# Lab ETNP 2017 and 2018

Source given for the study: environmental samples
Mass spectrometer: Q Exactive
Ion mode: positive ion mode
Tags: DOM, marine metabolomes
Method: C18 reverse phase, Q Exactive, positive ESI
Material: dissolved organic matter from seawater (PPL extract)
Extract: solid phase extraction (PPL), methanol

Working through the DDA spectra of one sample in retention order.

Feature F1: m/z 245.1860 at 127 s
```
245.186|1000 C12H25N2O3+ precursor;
100.112|895 C6H14N+;
209.165|231 C12H21N2O+ loss of 2 H2O;
227.175|109 C12H23N2O2+ loss of H2O;
117.139|72 C6H17N2+;
210.149|41 C12H20NO2+ loss of H2O + NH3;
83.086|38 C6H11+;
111.044|18;
182.154|18
```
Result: Likely formula C12H24N2O3 ([M+H]+, ion C12H25N2O3+).
Possible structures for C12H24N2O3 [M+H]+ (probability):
  6-(6-aminohexylamino)-6-oxohexanoic acid, NCCCCCCNC(=O)CCCCC(=O)O (in silico), p=22%
  not listed, p=78%

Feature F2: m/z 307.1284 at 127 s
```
307.130|1000 C15H19N2O5+ precursor;
289.118|141 C15H17N2O4+ loss of H2O;
245.128|63 C14H17N2O2+ loss of CH2O3;
261.123|49 C14H17N2O3+ loss of CH2O2;
263.139|47 C14H19N2O3+ loss of CO2;
289.154|34;
219.113|30 C12H15N2O2+ loss of C3H4O3;
289.082|27;
290.104|19;
243.111|18;
271.107|18 C15H15N2O3+ loss of 2 H2O;
262.107|15 C14H16NO4+ loss of CH3NO;
122.060|14 C7H8NO+;
218.117|14 C13H16NO2+ loss of C2H3NO3;
124.076|14 C7H10NO+;
246.113|13 C14H16NO3+ loss of CH3NO2;
216.102|13 C13H14NO2+ loss of C2H5NO3;
244.097|8 C14H14NO3+ loss of CH5NO2;
245.091|8;
163.087|8 C9H11N2O+;
248.091|7 C13H14NO4+ loss of C2H5NO;
137.060|7 C8H9O2+;
99.044|7 C5H7O2+;
201.139|7 C13H17N2+;
157.102|7 C12H13+;
261.088|7 C13H13N2O4+ loss of C2H6O;
121.065|7 C8H9O+;
201.104|7;
186.076|7 C8H12NO4+;
226.085|6;
272.093|6 C15H14NO4+ loss of H2O + NH3;
233.129|6 C13H17N2O2+ loss of C2H2O3;
279.134|6 C14H19N2O4+ loss of CO;
271.072|6;
140.071|6 C7H10NO2+;
150.055|6 C8H8NO2+
```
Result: The ion is C15H19N2O5+.

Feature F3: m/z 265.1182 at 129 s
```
265.119|1000 C13H17N2O4+ precursor;
247.108|173 C13H15N2O3+ loss of H2O;
219.114|88 C12H15N2O2+ loss of CH2O2;
247.145|59;
248.090|33;
221.129|31 C12H17N2O2+ loss of CO2;
220.097|26 C12H14NO3+ loss of CH3NO;
202.086|24 C12H12NO2+ loss of CH5NO2;
203.118|22 C12H15N2O+ loss of CH2O3;
173.108|21 C11H13N2+ loss of C2H4O4;
176.107|20 C11H14NO+ loss of C2H3NO3;
237.124|20 C12H17N2O3+ loss of CO;
205.098|17 C11H13N2O2+ loss of C2H4O2;
110.060|16 C6H8NO+;
229.098|16 C13H13N2O2+ loss of 2 H2O;
174.092|14 C11H12NO+ loss of C2H5NO3;
248.129|14;
162.091|14 C10H12NO+;
220.133|14;
247.072|13;
230.080|12;
206.083|11;
159.080|9 C11H11O+;
175.124|9 C11H15N2+ loss of C2H2O4;
202.123|9;
178.086|8 C10H12NO2+ loss of C3H5NO2;
177.090|8 C11H13O2+ loss of C2H4N2O2;
219.149|8;
107.086|8 C8H11+;
152.071|7 C8H10NO2+;
201.103|7 C12H13N2O+ loss of CH2O2 + H2O;
204.102|7 C12H14NO2+ loss of CH3NO2;
233.093|7;
145.101|6;
122.096|6;
209.093|6
```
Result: The ion is C13H17N2O4+.

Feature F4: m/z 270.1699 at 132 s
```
270.170|1000 C14H24NO4+ precursor;
252.159|321 C14H22NO3+ loss of H2O;
253.119|45;
234.149|28 C14H20NO2+ loss of 2 H2O;
210.149|25 C12H20NO2+ loss of C2H4O2;
192.138|23 C12H18NO+ loss of C2H6O3;
252.133|17;
252.086|14;
98.060|13 C5H8NO+;
216.138|11;
95.085|10;
225.124|10;
93.070|9;
123.080|9;
206.154|8;
174.128|8;
180.102|8;
234.113|8;
138.092|7;
188.144|7
```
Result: Likely formula C14H23NO4 ([M+H]+, ion C14H24NO4+).

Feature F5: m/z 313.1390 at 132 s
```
313.141|1000 C14H21N2O6+ precursor;
295.129|286 C14H19N2O5+ loss of H2O;
296.111|229;
278.103|126 C14H16NO5+ loss of H2O + NH3;
153.066|87 C7H9N2O2+;
234.113|79 C13H16NO3+ loss of CH5NO3;
225.089|73;
281.114|68 C13H17N2O5+ loss of CH4O;
268.119|67 C13H18NO5+ loss of CH3NO;
277.117|61;
253.119|60 C12H17N2O4+ loss of C2H4O2;
295.168|59;
249.123|59 C13H17N2O3+ loss of CH2O2 + H2O;
250.107|58 C13H16NO4+ loss of CH5NO2;
124.076|53 C7H10NO+;
267.135|50 C13H19N2O4+ loss of CH2O2;
161.096|48 C11H13O+;
295.089|48;
232.097|43 C13H14NO3+ loss of CH7NO3;
204.103|43 C12H14NO2+;
236.092|40 C12H14NO4+ loss of C2H7NO2;
140.071|39 C7H10NO2+;
203.070|36 C12H11O3+;
162.092|30 C10H12NO+;
178.086|25 C10H12NO2+;
278.071|25;
239.104|24;
91.054|23 C7H7+;
181.098|23 C9H13N2O2+;
135.080|23 C9H11O+;
187.075|22 C12H11O2+;
137.060|22 C8H9O2+;
296.078|22;
163.075|21 C10H11O2+;
189.090|21;
252.122|21 C13H18NO4+ loss of CH3NO2
```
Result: The ion is C14H21N2O6+.

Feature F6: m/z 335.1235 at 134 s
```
335.124|1000 C16H19N2O6+ precursor;
317.113|245 C16H17N2O5+ loss of H2O;
317.150|174;
289.118|72 C15H17N2O4+ loss of CH2O2;
150.092|71 C9H12NO+;
291.134|55 C15H19N2O4+ loss of CO2;
318.139|50;
273.123|44 C15H17N2O3+ loss of CH2O3;
271.105|38 C12H17NO6+•;
124.076|35 C7H10NO+;
273.161|35;
148.076|33 C9H10NO+;
318.099|33;
299.102|30 C16H15N2O4+ loss of 2 H2O;
246.112|29 C14H16NO3+ loss of C2H3NO3;
290.102|18 C15H16NO5+ loss of CH3NO;
275.102|18 C14H15N2O4+ loss of C2H4O2;
317.189|18;
299.136|17;
247.109|17;
303.132|16;
228.102|16 C14H14NO2+;
317.078|16;
271.135|15;
245.130|15;
272.092|15 C15H14NO4+ loss of CH5NO2;
291.171|14;
282.109|14;
201.091|14 C13H13O2+;
307.129|14 C15H19N2O5+ loss of CO;
199.112|14 C14H15O+;
173.096|13 C12H13O+;
197.096|13 C14H13O+;
152.070|13 C8H10NO2+;
185.095|13 C13H13O+;
188.107|12 C12H14NO+
```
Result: The ion is C16H19N2O6+.

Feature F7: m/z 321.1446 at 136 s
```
321.146|1000 C16H21N2O5+ precursor;
303.134|152 C16H19N2O4+ loss of H2O;
303.097|78;
275.139|40 C15H19N2O3+ loss of CH2O2;
180.102|31 C10H14NO2+;
277.155|30 C15H21N2O3+ loss of CO2;
275.106|29;
303.170|29;
259.146|26;
259.108|21 C14H15N2O3+ loss of C2H6O2;
276.131|21;
232.098|20 C13H14NO3+ loss of C3H7NO2;
258.113|20 C15H16NO3+ loss of CH5NO2;
277.118|20 C14H17N2O4+ loss of C2H4O;
261.123|19 C14H17N2O3+ loss of C2H4O2;
124.076|19 C7H10NO+;
285.122|18;
176.107|17 C11H14NO+;
304.123|17;
289.119|16 C15H17N2O4+ loss of CH4O;
110.060|15 C6H8NO+;
291.133|9 C15H19N2O4+ loss of CH2O;
216.102|9 C13H14NO2+;
261.086|8 C13H13N2O4+ loss of C3H8O;
285.086|8;
188.107|8 C12H14NO+;
257.128|8 C15H17N2O2+ loss of CH2O2 + H2O;
162.091|7 C10H12NO+;
293.150|7 C15H21N2O4+ loss of CO;
231.113|7 C13H15N2O2+ loss of C3H6O3;
173.096|7 C12H13O+;
230.081|7 C13H12NO3+ loss of C3H9NO2;
99.044|7 C5H7O2+;
260.130|6;
217.098|6 C12H13N2O2+;
161.097|6 C11H13O+
```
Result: The ion is C16H21N2O5+.

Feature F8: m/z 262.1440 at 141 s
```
262.144|1000 C15H20NO3+ precursor;
244.134|32 C15H18NO2+ loss of H2O;
216.138|21 C14H18NO+ loss of CH2O2;
212.092|20;
216.101|19 C13H14NO2+ loss of C2H6O;
202.086|16 C12H12NO2+ loss of C3H8O;
218.118|12 C13H16NO2+ loss of C2H4O;
244.097|11;
202.123|10 C13H16NO+ loss of C2H4O2;
176.107|9 C11H14NO+ loss of C4H6O2;
188.107|9 C12H14NO+ loss of C3H6O2;
244.073|7;
217.098|6;
244.117|6;
245.092|5;
234.113|5 C13H16NO3+ loss of C2H4
```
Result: The ion is C15H20NO3+.

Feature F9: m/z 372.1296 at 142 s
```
337.092|1000 C16H17O8+ loss of H2O + NH3;
337.129|693;
355.100|672;
319.118|628;
291.086|480 C15H15O6+ loss of CH7NO3;
309.097|427 C15H17O7+ loss of CH5NO2;
355.146|389;
319.081|378 C16H15O7+ loss of 2 H2O + NH3;
273.112|365;
291.122|321;
336.109|272 C16H18NO7+ loss of 2 H2O;
301.107|272;
263.091|238 C14H15O5+;
231.102|223 C14H15O3+;
354.153|220;
219.102|209 C13H15O3+;
354.116|201;
247.097|201 C14H15O4+;
163.076|200 C10H11O2+;
273.076|198 C15H13O5+ loss of CH9NO4;
245.081|192 C14H13O4+;
255.102|189;
229.085|184 C14H13O3+;
292.191|179;
159.081|179 C11H11O+;
309.135|177;
201.091|174 C13H13O2+;
301.071|171 C16H13O6+ loss of H9NO3;
203.106|166 C13H15O2+;
187.075|165 C12H11O2+;
328.166|163;
175.076|151 C11H11O2+;
172.097|146 C8H14NO3+;
227.107|101 C15H15O2+;
173.097|101 C12H13O+;
319.152|97
```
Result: The ion is C16H22NO9+.

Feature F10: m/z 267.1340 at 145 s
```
267.135|1000 C13H19N2O4+ precursor;
249.124|189 C13H17N2O3+ loss of H2O;
138.091|133 C8H12NO+;
250.106|89;
208.097|79 C11H14NO3+ loss of C2H5NO;
221.130|47;
249.088|47;
180.101|46 C10H14NO2+ loss of C3H5NO2;
222.112|42 C12H16NO3+ loss of CH3NO;
207.114|30 C11H15N2O2+ loss of C2H4O2;
232.097|30 C13H14NO3+ loss of H2O + NH3;
204.102|30 C12H14NO2+ loss of CH5NO2;
166.122|28 C10H16NO+;
161.096|27 C11H13O+;
231.113|26 C13H15N2O2+ loss of 2 H2O;
124.076|23 C7H10NO+;
205.135|22;
110.060|20 C6H8NO+;
190.087|19 C11H12NO2+ loss of C2H7NO2;
225.125|18;
249.164|18;
176.107|18 C11H14NO+ loss of C2H5NO3;
223.143|17;
133.101|17 C10H13+;
178.123|17 C11H16NO+ loss of C2H3NO3;
239.139|15 C12H19N2O3+ loss of CO;
177.103|11 C10H13N2O+ loss of C3H6O3;
147.081|10 C10H11O+;
162.091|10 C10H12NO+;
107.086|10 C8H11+;
151.087|10 C8H11N2O+;
105.070|9 C8H9+;
178.087|9 C10H12NO2+ loss of C3H7NO2;
235.107|9 C12H15N2O3+ loss of CH4O;
203.120|9;
150.092|9 C9H12NO+
```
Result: The ion is C13H19N2O4+.

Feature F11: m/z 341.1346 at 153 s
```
341.136|1000 C15H21N2O7+ precursor;
323.123|657 C15H19N2O6+ loss of H2O;
324.109|511 C15H18NO7+ loss of NH3;
305.107|304;
306.098|301 C15H16NO6+ loss of H2O + NH3;
278.103|282 C14H16NO5+ loss of CH5NO2;
295.127|234;
277.115|220;
323.160|211;
309.107|209 C14H17N2O6+ loss of CH4O;
234.111|172;
324.148|164;
296.114|161 C14H18NO6+ loss of CH3NO;
189.091|158 C12H13O2+;
263.101|157;
281.112|143;
164.071|143 C9H10NO2+;
217.086|127 C13H13O3+;
279.134|127 C14H19N2O4+ loss of CH2O3;
259.098|126;
231.103|114 C14H15O3+;
232.098|113;
260.093|111 C14H14NO4+ loss of CH7NO3;
250.108|109 C13H16NO4+ loss of C2H5NO3;
191.107|107 C12H15O2+;
161.096|106 C11H13O+;
110.060|104 C6H8NO+;
309.145|103;
190.086|102 C11H12NO2+;
215.108|102 C14H15O2+;
159.081|99 C11H11O+;
175.075|94 C11H11O2+;
163.076|93 C10H11O2+;
173.096|93 C12H13O+;
218.082|91 C12H12NO3+;
138.091|88 C8H12NO+
```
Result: The ion is C15H21N2O7+.

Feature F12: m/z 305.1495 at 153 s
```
305.150|1000 C16H21N2O4+ precursor;
259.144|613 C15H19N2O2+ loss of CH2O2;
287.139|64 C16H19N2O3+ loss of H2O;
287.103|47;
287.065|25;
230.104|24;
200.108|22;
231.113|20;
216.139|20;
191.082|19;
261.124|17;
241.133|15;
243.114|15;
218.119|13;
261.161|13;
173.096|13
```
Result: The ion is C16H21N2O4+.

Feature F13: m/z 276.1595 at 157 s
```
276.160|1000 C16H22NO3+ precursor;
258.148|36 C16H20NO2+ loss of H2O;
258.114|32;
230.117|25 C14H16NO2+ loss of C2H6O;
232.134|14 C14H18NO2+ loss of C2H4O;
259.107|11;
216.138|10 C14H18NO+ loss of C2H4O2;
258.087|9;
231.113|6;
230.154|6 C15H20NO+ loss of CH2O2;
202.086|6 C12H12NO2+ loss of C4H10O;
216.103|6;
259.075|5;
212.143|5 C15H18N+ loss of CH2O2 + H2O
```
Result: The ion is C16H22NO3+.
Possible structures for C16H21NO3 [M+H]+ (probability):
  Annotine, CC12CC34C5CCCN3CC=CC4(O)C1CC5OC2=O, p=12%
  O=C1CC2=C(CCCN3CCC4=CCC(O)CC423)CO1, p=4%
  Annotinine, CC1CC23C4CCCN2CC2OC2C13C1CC4OC1=O, p=3%
  not listed, p=81%

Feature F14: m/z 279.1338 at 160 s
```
279.135|1000 C14H19N2O4+ precursor;
261.123|158 C14H17N2O3+ loss of H2O;
233.130|51;
261.087|36;
262.107|31 C14H16NO4+ loss of NH3;
149.024|31 C8H5O3+;
247.108|27 C13H15N2O3+ loss of CH4O;
163.087|27 C9H11N2O+;
261.160|24;
234.113|24 C13H16NO3+ loss of CH3NO;
219.115|23;
216.102|23 C13H14NO2+ loss of CH5NO2;
235.144|23 C13H19N2O2+ loss of CO2;
243.113|21 C14H15N2O2+ loss of 2 H2O;
173.096|20 C12H13O+;
217.134|19 C13H17N2O+ loss of CH2O3;
190.123|18 C12H16NO+ loss of C2H3NO3;
162.092|18 C10H12NO+;
136.076|16 C8H10NO+;
233.093|16 C12H13N2O3+ loss of C2H6O;
188.107|15 C12H14NO+ loss of C2H5NO3;
174.091|13 C11H12NO+;
110.060|13 C6H8NO+;
192.103|13 C11H14NO2+ loss of C3H5NO2;
251.139|13 C13H19N2O3+ loss of CO;
175.124|13 C11H15N2+;
124.076|12 C7H10NO+;
145.101|8 C11H13+;
244.096|8 C14H14NO3+ loss of H2O + NH3;
190.086|7 C11H12NO2+ loss of C3H7NO2;
161.096|7 C11H13O+;
119.086|7 C9H11+;
135.080|7 C9H11O+;
148.076|7 C9H10NO+;
176.107|7 C11H14NO+;
219.078|7
```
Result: The ion is C14H19N2O4+.

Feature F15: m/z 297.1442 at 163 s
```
297.145|1000 C14H21N2O5+ precursor;
233.129|357 C13H17N2O2+ loss of CH2O2 + H2O;
279.133|287 C14H19N2O4+ loss of H2O;
280.115|161;
190.122|135 C12H16NO+;
110.060|134 C6H8NO+;
188.107|107 C12H14NO+;
234.112|102 C13H16NO3+ loss of CH5NO2;
251.139|101 C13H19N2O3+ loss of CH2O2;
261.122|91;
279.097|85;
124.076|78 C7H10NO+;
265.118|71 C13H17N2O4+ loss of CH4O;
237.124|64 C12H17N2O3+ loss of C2H4O2;
252.122|57;
262.107|54 C14H16NO4+ loss of H2O + NH3;
251.106|53;
236.091|52 C12H14NO4+ loss of C2H7NO;
163.075|45 C10H11O2+;
145.101|44 C11H13+;
223.109|44;
150.092|43 C9H12NO+;
192.102|43 C11H14NO2+;
235.109|42;
191.069|41;
190.086|40 C11H12NO2+;
253.118|38 C12H17N2O4+ loss of C2H4O;
125.060|36 C7H9O2+;
152.071|34 C8H10NO2+;
178.086|34 C10H12NO2+;
236.128|32 C13H18NO3+ loss of CH3NO2;
216.102|32 C13H14NO2+ loss of CH7NO3;
209.093|31 C10H13N2O3+ loss of C4H8O2;
98.060|31 C5H8NO+;
219.113|31 C12H15N2O2+ loss of C2H6O3;
189.091|31 C12H13O2+
```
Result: The ion is C14H21N2O5+.

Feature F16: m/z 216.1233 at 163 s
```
157.086|1000 C8H13O3+ loss of C2H5NO;
125.060|397 C7H9O2+ loss of C3H9NO2;
139.075|328 C8H11O2+ loss of C2H7NO2;
216.122|294 C10H18NO4+ precursor;
87.080|266 C5H11O+;
86.060|243 C4H8NO+;
97.065|215 C6H9O+;
142.086|204 C7H12NO2+ loss of C3H6O2;
111.080|168 C7H11O+;
100.076|138 C5H10NO+;
124.075|105 C7H10NO+ loss of C3H8O3;
98.060|75 C5H8NO+;
83.049|50 C5H7O+;
129.091|48 C7H13O2+ loss of C3H5NO2;
199.096|47 C10H15O4+ loss of NH3;
156.102|47 C8H14NO2+ loss of C2H4O2;
198.112|47 C10H16NO3+ loss of H2O;
166.086|44 C9H12NO2+ loss of CH6O2;
109.065|41 C7H9O+;
184.097|39;
142.997|38
```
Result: The ion is C10H18NO4+.

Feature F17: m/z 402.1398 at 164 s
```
367.102|1000 C17H19O9+ loss of H2O + NH3;
349.091|665 C17H17O8+ loss of 2 H2O + NH3;
321.097|620 C16H17O7+ loss of CH7NO3;
385.110|612;
367.139|493;
349.129|492;
339.107|472 C16H19O8+ loss of CH5NO2;
331.117|362;
303.123|352;
303.085|337 C16H15O6+ loss of CH9NO4;
321.133|326;
275.091|319 C15H15O5+;
293.102|247 C15H17O6+;
259.095|218;
247.096|217 C14H15O4+;
285.112|216;
384.156|214;
231.101|211 C14H15O3+;
289.107|210 C16H17O5+;
213.091|196 C14H13O2+;
307.081|192 C15H15O7+ loss of C2H9NO3;
217.086|185 C13H13O3+;
261.076|180 C14H13O5+;
331.080|178;
201.091|173 C13H13O2+;
307.118|165 C16H19O6+ loss of CH5NO4;
189.091|161 C12H13O2+;
229.086|160 C14H13O3+;
215.106|159 C14H15O2+;
203.070|155 C12H11O3+;
275.127|152;
313.107|151;
229.124|149;
205.086|148 C12H13O3+;
279.086|148 C14H15O6+;
203.107|147 C13H15O2+
```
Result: Likely formula C17H20O10 ([M+NH4]+, ion C17H24NO10+).

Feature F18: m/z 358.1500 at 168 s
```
323.113|1000 C16H19O7+ loss of H2O + NH3;
341.124|828 C16H21O8+ loss of NH3;
277.107|621 C15H17O5+ loss of CH7NO3;
305.102|599 C16H17O6+ loss of 2 H2O + NH3;
323.076|442;
259.096|411 C15H15O4+ loss of CH9NO4;
295.118|406 C15H19O6+ loss of CH5NO2;
322.092|385;
231.102|382 C14H15O3+;
287.124|277;
287.096|258;
305.138|257;
323.149|257;
340.100|251;
295.081|251 C14H15O7+ loss of C2H9NO;
217.086|248 C13H13O3+;
322.130|233 C16H20NO6+ loss of 2 H2O;
340.169|212;
249.111|199;
277.071|197 C14H13O6+ loss of C2H11NO2;
189.091|193 C12H13O2+;
294.098|189 C14H16NO6+ loss of C2H8O2;
340.136|187;
341.086|185;
248.093|180;
222.112|177 C12H16NO3+;
215.107|174 C14H15O2+;
245.081|165 C14H13O4+;
203.107|162 C13H15O2+;
161.096|161 C11H13O+;
163.075|160 C10H11O2+;
263.092|158 C14H15O5+ loss of C2H9NO3;
123.080|153 C8H11O+;
191.070|147 C11H11O3+;
259.133|146;
159.080|145 C11H11O+
```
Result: The ion is C16H24NO8+.
